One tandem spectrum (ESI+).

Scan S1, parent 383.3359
over 50%: 161.1329 [C12H17+]	191.1791 [C14H23+]
15 to 50%: 119.0868 [C9H11+]	121.1008 [C9H13+]	135.1166 [C10H15+]	149.1321 [C11H17+]	163.1476 [C12H19+]	175.1481 [C13H19+]	189.1665	203.1788 [C15H23+]	365.3205 [C27H41+]
up to 15%: 91.0548 [C7H7+]	105.0691 [C8H9+]	109.1028 [C8H13+]	123.1156 [C9H15+]	133.1012 [C10H13+]	145.1026 [C11H13+]	147.1163 [C11H15+]	162.1319	173.1322 [C13H17+]	177.1627 [C13H21+]	179.1448 [C12H19O+]	192.1835	193.1588 [C13H21O+]	201.1661	217.1944 [C16H25+]	257.2314	366.3208
ID: Ion formula C27H43O+; adduct and structure open. RT = 553 s

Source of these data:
Organism: Euphorbia abdelkuri
Acquired on: Maxis II q-TOF
Study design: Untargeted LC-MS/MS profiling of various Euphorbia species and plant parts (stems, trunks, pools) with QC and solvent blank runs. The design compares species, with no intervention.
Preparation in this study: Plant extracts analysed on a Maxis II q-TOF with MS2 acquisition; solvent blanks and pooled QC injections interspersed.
Title: Various plant parts
Keywords: Euphorbia, LC-MS
